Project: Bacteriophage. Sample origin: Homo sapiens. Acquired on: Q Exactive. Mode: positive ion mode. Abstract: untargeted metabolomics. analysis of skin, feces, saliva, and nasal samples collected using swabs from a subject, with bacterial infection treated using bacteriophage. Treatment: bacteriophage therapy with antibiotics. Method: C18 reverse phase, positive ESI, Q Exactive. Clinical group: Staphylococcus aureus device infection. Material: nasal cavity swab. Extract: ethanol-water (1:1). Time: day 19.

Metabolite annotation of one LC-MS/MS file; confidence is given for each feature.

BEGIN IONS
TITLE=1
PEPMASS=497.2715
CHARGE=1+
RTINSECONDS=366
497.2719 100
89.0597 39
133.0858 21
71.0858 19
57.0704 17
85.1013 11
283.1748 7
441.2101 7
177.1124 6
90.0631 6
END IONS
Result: Likely formula C24H42O9 ([M+Na]+, ion C24H42NaO9+). Confidence 0.92.
Fragment ions: 57.0704: C4H9+; 71.0858: C5H11+; 85.1013: C6H13+; 89.0597: C4H9O2+; 133.0858: C6H13O3+; 177.1124: C8H17O4+; 283.1748: C12H27O7+; 441.2101: C20H34NaO9+ (loss of C4H8); 497.2719: precursor

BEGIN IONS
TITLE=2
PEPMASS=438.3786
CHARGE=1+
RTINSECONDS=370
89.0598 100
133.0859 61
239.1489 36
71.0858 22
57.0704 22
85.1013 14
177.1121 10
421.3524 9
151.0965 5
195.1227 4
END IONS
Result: Likely formula C23H48O6 ([M+NH4]+, ion C23H52NO6+). Class: Organooxygen compounds. Confidence 0.91.
Fragment ions: 57.0704: C4H9+; 71.0858: C5H11+; 85.1013: C6H13+; 151.0965: C6H15O4+; 239.1489: C10H23O6+ (loss of C13H29N); 421.3524: C23H49O6+ (loss of NH3)
Chance of each structure for C23H48O6 [M+NH4]+: 2-[2-[2-[2-(2-tridecoxyethoxy)ethoxy]ethoxy]ethoxy]ethanol, CCCCCCCCCCCCCOCCOCCOCCOCCOCCO, p=0.30; CCCCCCCCCCCC(C)OCCOCCOCCOCCOCCO (in silico), p=0.07; none of these, p=0.63

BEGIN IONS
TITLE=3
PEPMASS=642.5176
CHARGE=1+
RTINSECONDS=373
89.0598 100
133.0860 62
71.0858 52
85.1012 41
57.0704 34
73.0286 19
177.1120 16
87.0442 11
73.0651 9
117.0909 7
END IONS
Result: Likely formula C33H68O10 ([M+NH4]+, ion C33H72NO10+). Class: Organooxygen compounds. Confidence 0.98.
Fragment ions: 57.0704: C4H9+; 71.0858: C5H11+; 73.0286: C3H5O2+; 73.0651: C4H9O+; 85.1012: C6H13+; 87.0442: C4H7O2+; 89.0598: C4H9O2+; 117.0909: C6H13O2+; 133.0860: C6H13O3+; 177.1120: C8H17O4+
Chance of each structure for C33H68O10 [M+NH4]+: CCCCCCCCCCCCCCCOCCOCCOCCOCCOCCOCCOCCOCCOCCO, p=0.30; none of these, p=0.70

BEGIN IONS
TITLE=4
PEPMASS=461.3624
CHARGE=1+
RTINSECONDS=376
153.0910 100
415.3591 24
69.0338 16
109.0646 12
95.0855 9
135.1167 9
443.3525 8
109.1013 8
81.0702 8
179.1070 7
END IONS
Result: Ion formula C29H49O4+; adduct and structure open. Confidence 0.99.
Fragment ions: 69.0338: C4H5O+; 81.0702: C6H9+; 95.0855: C7H11+; 109.0646: C7H9O+; 109.1013: C8H13+; 135.1167: C10H15+; 153.0910: C9H13O2+; 179.1070: C11H15O2+; 443.3525: C29H47O3+ (loss of H2O)

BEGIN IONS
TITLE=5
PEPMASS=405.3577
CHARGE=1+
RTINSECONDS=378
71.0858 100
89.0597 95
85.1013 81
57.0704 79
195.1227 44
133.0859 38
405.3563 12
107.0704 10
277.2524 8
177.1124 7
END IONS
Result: Likely formula C23H48O5 ([M+H]+, ion C23H49O5+). Class: Organooxygen compounds. Confidence 0.98.
Fragment ions: 57.0704: C4H9+; 71.0858: C5H11+; 85.1013: C6H13+; 107.0704: C4H11O3+; 195.1227: C8H19O5+; 405.3563: precursor
Chance of each structure for C23H48O5 [M+H]+: 2-[2-[2-(2-pentadecoxyethoxy)ethoxy]ethoxy]ethanol, CCCCCCCCCCCCCCCOCCOCCOCCOCCO, p=0.30; CC(C)CCCC(C)CCCC(C)CCOCCOCCOCCOCCO, p=0.04; none of these, p=0.66

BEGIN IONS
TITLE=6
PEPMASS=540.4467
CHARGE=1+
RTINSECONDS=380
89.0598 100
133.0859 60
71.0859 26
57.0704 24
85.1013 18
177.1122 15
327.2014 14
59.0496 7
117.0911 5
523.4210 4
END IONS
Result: Likely formula C28H58O8 ([M+NH4]+, ion C28H62NO8+). Class: Organooxygen compounds. Confidence 0.98.
Fragment ions: 57.0704: C4H9+; 59.0496: C3H7O+; 71.0859: C5H11+; 85.1013: C6H13+; 117.0911: C6H13O2+; 327.2014: C14H31O8+; 523.4210: C28H59O8+ (loss of NH3)
Chance of each structure for C28H58O8 [M+NH4]+: CCCCCCCCCCCCCCOCCOCCOCCOCCOCCOCCOCCO, p=0.48; none of these, p=0.52

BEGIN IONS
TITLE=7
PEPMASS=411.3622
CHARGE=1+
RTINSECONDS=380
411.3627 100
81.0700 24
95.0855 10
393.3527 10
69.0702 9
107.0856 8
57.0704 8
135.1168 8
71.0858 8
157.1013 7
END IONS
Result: Likely formula C29H46O ([M+H]+, ion C29H47O+). Class: Steroids and steroid derivatives. Confidence 0.79.
Fragment ions: 57.0704: C4H9+; 69.0702: C5H9+; 71.0858: C5H11+; 81.0700: C6H9+; 95.0855: C7H11+; 107.0856: C8H11+; 135.1168: C10H15+; 157.1013: C12H13+; 393.3527: C29H45+ (loss of H2O); 411.3627: precursor
Chance of each structure: Stigmasta-3,5-dien-7-one, CCC(CCC(C)C1CCC2C3C(=O)C=C4C=CCCC4(C)C3CCC12C)C(C)C as [M+H]+, p=0.22; CCC(CCC(C)C1CCC2C3C(=O)C=C4CC(O)CCC4(C)C3CCC12C)C(C)C as [M+H-H2O]+, p=0.06; Stigmasta-4,6-dien-3-one, CCC(CCC(C)C1CCC2C3C=CC4=CC(=O)CCC4(C)C3CCC12C)C(C)C as [M+H]+, p=0.04; none of these, p=0.68

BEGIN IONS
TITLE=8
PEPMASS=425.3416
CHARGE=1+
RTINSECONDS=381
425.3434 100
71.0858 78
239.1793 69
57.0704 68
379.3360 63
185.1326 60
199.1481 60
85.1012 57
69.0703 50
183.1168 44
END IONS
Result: Ion formula C29H45O2+; adduct and structure open. Confidence 0.93.
Fragment ions: 57.0704: C4H9+; 69.0703: C5H9+; 71.0858: C5H11+; 85.1012: C6H13+; 183.1168: C14H15+; 185.1326: C14H17+; 199.1481: C15H19+; 239.1793: C18H23+ (loss of C11H22O2); 379.3360: C28H43+ (loss of CH2O2); 425.3434: precursor

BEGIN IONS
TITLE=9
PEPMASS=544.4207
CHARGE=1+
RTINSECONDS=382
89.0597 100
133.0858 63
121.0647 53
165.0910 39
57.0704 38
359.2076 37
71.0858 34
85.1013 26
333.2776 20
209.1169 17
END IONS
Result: Likely formula C30H54O7 ([M+NH4]+, ion C30H58NO7+). Class: Benzene and substituted derivatives. Confidence 0.99.
Fragment ions: 57.0704: C4H9+; 71.0858: C5H11+; 85.1013: C6H13+; 121.0647: C8H9O+; 165.0910: C10H13O2+; 209.1169: C12H17O3+

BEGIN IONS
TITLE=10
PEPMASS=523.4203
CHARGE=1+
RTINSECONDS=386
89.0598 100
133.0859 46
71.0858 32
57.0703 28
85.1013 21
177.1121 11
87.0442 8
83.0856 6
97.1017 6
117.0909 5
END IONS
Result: Likely formula C28H58O8 ([M+H]+, ion C28H59O8+). Class: Organooxygen compounds. Confidence 0.95.
Fragment ions: 57.0703: C4H9+; 71.0858: C5H11+; 83.0856: C6H11+; 85.1013: C6H13+; 87.0442: C4H7O2+; 97.1017: C7H13+; 117.0909: C6H13O2+
Chance of each structure for C28H58O8 [M+H]+: CCCCCCCCCCCCCCOCCOCCOCCOCCOCCOCCOCCO, p=0.47; none of these, p=0.53

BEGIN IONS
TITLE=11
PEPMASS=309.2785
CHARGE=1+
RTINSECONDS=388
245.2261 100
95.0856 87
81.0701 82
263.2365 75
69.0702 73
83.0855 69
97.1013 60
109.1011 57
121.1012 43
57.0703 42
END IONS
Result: FA 18:2 ethyl ester, C20H36O2, [M+H]+ (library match). Belongs to fatty acid ester.
Fragment ions: 81.0701: C6H9+; 83.0855: C6H11+; 95.0856: C7H11+; 97.1013: C7H13+; 109.1011: C8H13+; 121.1012: C9H13+ (loss of C11H24O2); 245.2261: C18H29+ (loss of C2H8O2); 263.2365: C18H31O+ (loss of C2H6O)

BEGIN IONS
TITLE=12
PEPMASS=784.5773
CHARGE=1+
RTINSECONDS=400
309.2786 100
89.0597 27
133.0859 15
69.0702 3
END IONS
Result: Likely formula C40H78O13 ([M+NH4]+, ion C40H82NO13+). Confidence 0.98.
Fragment ions: 89.0597: C4H9O2+; 133.0859: C6H13O3+; 309.2786: C20H37O2+
Chance of each structure for C40H78O13 [M+NH4]+: CCCCCCCCC=CCCCCCCCC(=O)OCCOCCOCCOCCOCCOCCOCCOCCOCCOCCOCCO (in silico), p=0.20; none of these, p=0.80

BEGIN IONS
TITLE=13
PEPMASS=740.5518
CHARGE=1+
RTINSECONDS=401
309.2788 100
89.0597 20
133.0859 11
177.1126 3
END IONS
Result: Likely formula C38H74O12 ([M+NH4]+, ion C38H78NO12+). Class: Fatty Acyls. Confidence 1.00.
Fragment ions: 89.0597: C4H9O2+; 133.0859: C6H13O3+; 309.2788: C20H37O2+
Chance of each structure for C38H74O12 [M+NH4]+: CCCCCCCCC=CCCCCCCCC(=O)OCCOCCOCCOCCOCCOCCOCCOCCOCCOCCO (in silico), p=0.22; none of these, p=0.78

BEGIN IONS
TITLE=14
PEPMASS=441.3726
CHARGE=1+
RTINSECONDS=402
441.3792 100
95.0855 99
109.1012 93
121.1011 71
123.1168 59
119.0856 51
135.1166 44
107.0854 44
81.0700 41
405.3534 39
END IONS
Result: Putatively 22-Hydoxy-2-hopen-1-one (C30H48O2, [M+H]+): CC(C)(O)C1CCC2(C)C1CCC1(C)C2CCC2C3(C)C(=O)C=CC(C)(C)C3CCC21C.
Fragment ions: 81.0700: C6H9+; 95.0855: C7H11+; 107.0854: C8H11+; 109.1012: C8H13+; 119.0856: C9H11+; 121.1011: C9H13+; 123.1168: C9H15+; 135.1166: C10H15+

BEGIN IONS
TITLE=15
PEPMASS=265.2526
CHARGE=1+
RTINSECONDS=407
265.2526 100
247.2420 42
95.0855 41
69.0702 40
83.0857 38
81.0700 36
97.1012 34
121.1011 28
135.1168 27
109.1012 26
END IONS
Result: Ion formula C18H33O+; adduct and structure open. Class: Fatty Acyls. Confidence 1.00.
Fragment ions: 69.0702: C5H9+ (loss of C13H24O); 81.0700: C6H9+ (loss of C12H24O); 83.0857: C6H11+ (loss of C12H22O); 95.0855: C7H11+ (loss of C11H22O); 97.1012: C7H13+ (loss of C11H20O); 109.1012: C8H13+ (loss of C10H20O); 121.1011: C9H13+ (loss of C9H20O); 135.1168: C10H15+ (loss of C8H18O); 247.2420: C18H31+ (loss of H2O); 265.2526: precursor

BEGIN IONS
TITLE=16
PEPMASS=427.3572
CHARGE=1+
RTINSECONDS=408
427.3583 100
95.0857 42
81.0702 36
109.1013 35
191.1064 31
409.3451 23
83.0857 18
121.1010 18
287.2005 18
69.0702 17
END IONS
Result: Ion formula C29H47O2+; adduct and structure open. Class: Steroids and steroid derivatives. Confidence 0.98.
Fragment ions: 69.0702: C5H9+; 81.0702: C6H9+; 83.0857: C6H11+; 95.0857: C7H11+; 109.1013: C8H13+; 121.1010: C9H13+; 191.1064: C12H15O2+; 287.2005: C19H27O2+ (loss of C10H20); 427.3583: precursor

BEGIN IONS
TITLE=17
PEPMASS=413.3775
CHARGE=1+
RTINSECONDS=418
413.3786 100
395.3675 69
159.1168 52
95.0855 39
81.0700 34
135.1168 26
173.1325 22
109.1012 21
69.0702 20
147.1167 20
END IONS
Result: Level 3: related to the [M+H-H2O]+ ion of 7alpha-Hydroxycholesterol, CC(C)CCCC(C)C1CCC2C3C(O)C=C4CC(O)CCC4(C)C3CCC12C, with +C2H4 (+28.0313 Da). Ion formula C29H49O+.
Fragment ions: 69.0702: C5H9+; 81.0700: C6H9+; 95.0855: C7H11+; 109.1012: C8H13+; 135.1168: C10H15+; 147.1167: C11H15+; 159.1168: C12H15+; 173.1325: C13H17+; 395.3675: C29H47+ (loss of H2O); 413.3786: precursor

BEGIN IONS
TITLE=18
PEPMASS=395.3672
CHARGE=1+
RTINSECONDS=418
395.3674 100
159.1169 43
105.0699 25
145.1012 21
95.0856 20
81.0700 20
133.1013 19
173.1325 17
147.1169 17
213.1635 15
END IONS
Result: Ion formula C29H47+; adduct and structure open. Class: Steroids and steroid derivatives. Confidence 0.99. May be an in-source fragment of 17.
Fragment ions: 81.0700: C6H9+; 95.0856: C7H11+; 105.0699: C8H9+; 133.1013: C10H13+; 145.1012: C11H13+; 147.1169: C11H15+; 159.1169: C12H15+; 173.1325: C13H17+; 213.1635: C16H21+ (loss of C13H26); 395.3674: precursor

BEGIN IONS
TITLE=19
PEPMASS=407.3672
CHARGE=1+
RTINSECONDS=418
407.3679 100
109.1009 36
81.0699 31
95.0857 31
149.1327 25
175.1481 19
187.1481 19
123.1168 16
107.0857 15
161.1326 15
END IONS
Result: Ion formula C30H47+; adduct and structure open. Confidence 0.97.
Fragment ions: 81.0699: C6H9+; 95.0857: C7H11+; 107.0857: C8H11+; 109.1009: C8H13+; 123.1168: C9H15+; 149.1327: C11H17+; 161.1326: C12H17+; 175.1481: C13H19+; 187.1481: C14H19+; 407.3679: precursor

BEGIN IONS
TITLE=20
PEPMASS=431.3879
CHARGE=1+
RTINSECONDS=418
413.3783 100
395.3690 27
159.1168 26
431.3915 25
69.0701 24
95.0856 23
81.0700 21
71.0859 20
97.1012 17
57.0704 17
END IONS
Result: Likely formula C29H50O2 ([M+H]+, ion C29H51O2+). Class: Steroids and steroid derivatives. Confidence 0.90.
Fragment ions: 57.0704: C4H9+; 69.0701: C5H9+; 71.0859: C5H11+; 81.0700: C6H9+; 95.0856: C7H11+; 97.1012: C7H13+; 159.1168: C12H15+; 413.3783: C29H49O+ (loss of H2O); 431.3915: precursor
Chance of each structure for C29H50O2 [M+H]+: Stigmast-4-ene-3,6-diol, CCC(CCC(C)C1CCC2C3CC(O)C4=CC(O)CCC4(C)C3CCC12C)C(C)C, p=0.25; 24-Ethylcholest-14-ene-3,16-diol, CCC(CCC(C)C1C(O)C=C2C3CCC4CC(O)CCC4(C)C3CCC21C)C(C)C, p=0.06; CC(C)CCCC(C)C1CCC2C3C(=O)CC4C(C)(C)C(O)CCC4(C)C3CCC12C, p=0.04; none of these, p=0.65

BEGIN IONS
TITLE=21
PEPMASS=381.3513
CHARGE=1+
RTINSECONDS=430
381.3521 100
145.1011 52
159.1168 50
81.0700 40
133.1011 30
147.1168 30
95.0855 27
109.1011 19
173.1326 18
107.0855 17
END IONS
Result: Ion formula C28H45+; adduct and structure open. Class: Steroids and steroid derivatives. Confidence 0.97.
Fragment ions: 81.0700: C6H9+; 95.0855: C7H11+; 107.0855: C8H11+; 109.1011: C8H13+; 133.1011: C10H13+; 145.1011: C11H13+; 147.1168: C11H15+; 159.1168: C12H15+; 173.1326: C13H17+; 381.3521: precursor

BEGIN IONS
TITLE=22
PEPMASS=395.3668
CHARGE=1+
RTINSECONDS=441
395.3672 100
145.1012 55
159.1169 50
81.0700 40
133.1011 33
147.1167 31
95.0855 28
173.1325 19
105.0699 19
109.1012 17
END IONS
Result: Ion formula C29H47+; adduct and structure open. Class: Steroids and steroid derivatives. Confidence 0.99.
Fragment ions: 81.0700: C6H9+; 95.0855: C7H11+; 105.0699: C8H9+; 109.1012: C8H13+; 133.1011: C10H13+; 145.1012: C11H13+; 147.1167: C11H15+; 159.1169: C12H15+; 173.1325: C13H17+; 395.3672: precursor

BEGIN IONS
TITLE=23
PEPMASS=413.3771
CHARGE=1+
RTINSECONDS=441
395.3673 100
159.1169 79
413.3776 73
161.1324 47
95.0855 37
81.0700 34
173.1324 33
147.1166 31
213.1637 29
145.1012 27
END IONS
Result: Level 3: related to the [M+H-H2O]+ ion of 7alpha-Hydroxycholesterol, CC(C)CCCC(C)C1CCC2C3C(O)C=C4CC(O)CCC4(C)C3CCC12C, with +C2H4 (+28.0313 Da). That gives C29H49O+.
Fragment ions: 81.0700: C6H9+; 95.0855: C7H11+; 145.1012: C11H13+; 147.1166: C11H15+; 159.1169: C12H15+; 161.1324: C12H17+; 173.1324: C13H17+; 213.1637: C16H21+; 395.3673: C29H47+ (loss of H2O); 413.3776: precursor

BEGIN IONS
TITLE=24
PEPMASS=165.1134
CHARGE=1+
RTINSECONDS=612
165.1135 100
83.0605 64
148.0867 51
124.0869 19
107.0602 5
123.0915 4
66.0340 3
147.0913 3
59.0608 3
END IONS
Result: Ion formula C8H13N4+; adduct and structure open. Confidence 1.00.
Fragment ions: 66.0340: C4H4N+ (loss of C4H9N3); 83.0605: C4H7N2+ (loss of C4H6N2); 107.0602: C6H7N2+ (loss of C2H6N2); 123.0915: C7H11N2+ (loss of CH2N2); 124.0869: C6H10N3+ (loss of C2H3N); 148.0867: C8H10N3+ (loss of NH3); 165.1135: precursor
